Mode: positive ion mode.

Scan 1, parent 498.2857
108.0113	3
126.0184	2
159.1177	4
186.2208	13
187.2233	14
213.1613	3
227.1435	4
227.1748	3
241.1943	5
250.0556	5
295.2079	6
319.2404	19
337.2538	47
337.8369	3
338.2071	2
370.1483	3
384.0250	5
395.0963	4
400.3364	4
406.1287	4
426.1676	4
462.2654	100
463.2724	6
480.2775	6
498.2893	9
The ion is C26H44NO6S+. Class: Steroids and steroid derivatives. Estimated probability 0.94. Elutes at 2.5 min.

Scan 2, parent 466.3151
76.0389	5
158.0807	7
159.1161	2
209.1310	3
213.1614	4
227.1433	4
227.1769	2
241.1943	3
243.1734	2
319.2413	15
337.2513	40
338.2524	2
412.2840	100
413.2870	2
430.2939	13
Peaks explained: 412.2840 C26H38NO3+, 337.2513 C24H33O+. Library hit: glycocholic acid; C26H43NO6; [M+H]+; CC(CCC(=O)NCC(=O)O)C1CCC2C3C(O)CC4CC(O)CCC4(C)C3CC(O)C12C. (Lipids and lipid-like molecules > Steroids and steroid derivatives). Elutes at 2.5 min.

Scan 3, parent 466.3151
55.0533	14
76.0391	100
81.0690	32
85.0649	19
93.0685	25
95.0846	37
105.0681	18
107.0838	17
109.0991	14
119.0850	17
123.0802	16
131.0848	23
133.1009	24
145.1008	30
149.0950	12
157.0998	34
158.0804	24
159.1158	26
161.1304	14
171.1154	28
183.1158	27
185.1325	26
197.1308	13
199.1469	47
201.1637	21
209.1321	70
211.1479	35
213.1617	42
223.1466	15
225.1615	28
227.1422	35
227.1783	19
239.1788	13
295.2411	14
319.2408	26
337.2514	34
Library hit: glycocholic acid; C26H43NO6; [M+H]+; CC(CCC(=O)NCC(=O)O)C1CCC2C3C(O)CC4CC(O)CCC4(C)C3CC(O)C12C. Class: Steroids and steroid derivatives. Elutes at 2.5 min.

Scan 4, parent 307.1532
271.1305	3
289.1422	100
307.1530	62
C17H23O5+; most likely C17H22O5 as [M+H]+. No structure assigned. Estimated probability 0.95. Elutes at 2.5 min.

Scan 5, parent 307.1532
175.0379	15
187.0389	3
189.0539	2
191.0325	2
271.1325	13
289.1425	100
C17H23O5+; most likely C17H22O5 as [M+H]+. No structure assigned. Estimated probability 0.96. Elutes at 2.5 min.

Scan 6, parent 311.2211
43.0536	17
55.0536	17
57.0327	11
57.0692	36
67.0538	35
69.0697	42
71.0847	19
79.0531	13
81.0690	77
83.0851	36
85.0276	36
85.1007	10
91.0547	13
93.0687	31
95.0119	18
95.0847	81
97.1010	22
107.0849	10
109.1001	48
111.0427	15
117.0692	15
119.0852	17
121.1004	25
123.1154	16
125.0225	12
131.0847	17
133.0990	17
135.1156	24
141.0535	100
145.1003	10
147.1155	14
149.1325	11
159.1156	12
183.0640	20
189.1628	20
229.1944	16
Peaks explained: 141.0535 C7H9O3+, 109.1001 C8H13+, 95.0847 C7H11+, 81.0690 C6H9+. The ion is C18H31O4+. Estimated probability 0.99. Elutes at 2.6 min.

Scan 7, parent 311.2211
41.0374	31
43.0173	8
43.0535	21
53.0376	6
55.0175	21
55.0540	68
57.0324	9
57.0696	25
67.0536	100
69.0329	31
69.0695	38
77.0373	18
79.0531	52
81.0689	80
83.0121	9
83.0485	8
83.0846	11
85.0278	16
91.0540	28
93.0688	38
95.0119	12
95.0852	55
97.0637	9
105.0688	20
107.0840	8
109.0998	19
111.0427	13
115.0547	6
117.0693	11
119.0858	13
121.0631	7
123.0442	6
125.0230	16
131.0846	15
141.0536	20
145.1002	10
Main product ions: 81.0689 C6H9+, 67.0536 C5H7+, 55.0540 C4H7+. The ion is C18H31O4+. Estimated probability 1.00. Elutes at 2.6 min.
Structure candidates for C18H30O4 [M+H]+, most likely first: Sterebin A, CC(=O)C=CC1C(C)(O)C(O)C(O)C2C(C)(C)CCCC21C 0.23; other 0.77

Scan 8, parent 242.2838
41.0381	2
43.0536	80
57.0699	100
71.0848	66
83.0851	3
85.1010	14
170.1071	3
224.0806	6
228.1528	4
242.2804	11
The ion is C16H36N+. Class: Organonitrogen compounds. Estimated probability 1.00. Elutes at 2.6 min.

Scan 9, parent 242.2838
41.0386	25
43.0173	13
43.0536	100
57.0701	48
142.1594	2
Assigned ions: 57.0701 C4H9+, 43.0536 C3H7+, 41.0386 C3H5+. The ion is C16H36N+. Class: Organonitrogen compounds. Estimated probability 1.00. Elutes at 2.6 min.

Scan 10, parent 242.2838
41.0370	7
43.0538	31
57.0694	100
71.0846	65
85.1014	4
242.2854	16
Main product ions: 71.0846 C5H11+, 57.0694 C4H9+, 43.0538 C3H7+, 41.0370 C3H5+. The ion is C16H36N+. Class: Organonitrogen compounds. Estimated probability 1.00. Elutes at 2.7 min.

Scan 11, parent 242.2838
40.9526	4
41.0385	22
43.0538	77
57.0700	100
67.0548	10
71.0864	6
The ion is C16H36N+. Class: Organonitrogen compounds. Estimated probability 1.00. Elutes at 2.7 min.

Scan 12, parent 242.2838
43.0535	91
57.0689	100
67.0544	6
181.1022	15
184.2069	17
Peaks explained: 184.2069 C12H26N+, 57.0689 C4H9+, 43.0535 C3H7+. The ion is C16H36N+. Class: Organonitrogen compounds. Estimated probability 1.00. Elutes at 2.7 min.

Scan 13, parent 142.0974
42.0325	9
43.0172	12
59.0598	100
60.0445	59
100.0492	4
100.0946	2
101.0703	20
Assigned ions: 60.0445 C2H6NO+, 59.0598 C2H7N2+. C6H12N3O+; most likely C6H11N3O as [M+H]+. No structure assigned. Class: Carboxylic acids and derivatives. Estimated probability 0.93. Elutes at 2.7 min.

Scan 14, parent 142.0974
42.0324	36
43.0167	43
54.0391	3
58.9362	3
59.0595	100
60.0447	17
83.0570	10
C6H12N3O+; most likely C6H11N3O as [M+H]+. No structure assigned. Estimated probability 0.93. Elutes at 2.7 min.

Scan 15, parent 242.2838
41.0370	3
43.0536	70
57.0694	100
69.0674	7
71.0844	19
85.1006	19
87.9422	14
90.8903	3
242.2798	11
Peaks explained: 85.1006 C6H13+, 71.0844 C5H11+, 57.0694 C4H9+, 43.0536 C3H7+. The ion is C16H36N+. Class: Organonitrogen compounds. Estimated probability 1.00. Elutes at 2.7 min.

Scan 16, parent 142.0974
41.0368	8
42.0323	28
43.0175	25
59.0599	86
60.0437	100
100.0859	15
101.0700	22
Fragment formulas: 60.0437 C2H6NO+, 59.0599 C2H7N2+, 43.0175 C2H3O+, 42.0323 C2H4N+. C6H12N3O+; most likely C6H11N3O as [M+H]+. No structure assigned. Estimated probability 0.90. Elutes at 2.7 min.

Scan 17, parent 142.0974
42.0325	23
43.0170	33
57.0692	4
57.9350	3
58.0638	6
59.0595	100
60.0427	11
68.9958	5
C6H12N3O+; most likely C6H11N3O as [M+H]+. No structure assigned. Estimated probability 0.93. Elutes at 2.7 min.

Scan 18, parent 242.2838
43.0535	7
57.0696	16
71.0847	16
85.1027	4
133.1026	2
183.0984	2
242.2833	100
Assigned ions: 71.0847 C5H11+, 57.0696 C4H9+. The ion is C16H36N+. Class: Organonitrogen compounds. Estimated probability 1.00. Elutes at 2.8 min.

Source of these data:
Organism or sample type: Penicillium atrosanguineum
Instrument: 6545 Q-TOF LC/MS
This injection: extract: methanol 1:1; strain: 34669; time: 11 days; medium: MEA; genotype: wild type
Data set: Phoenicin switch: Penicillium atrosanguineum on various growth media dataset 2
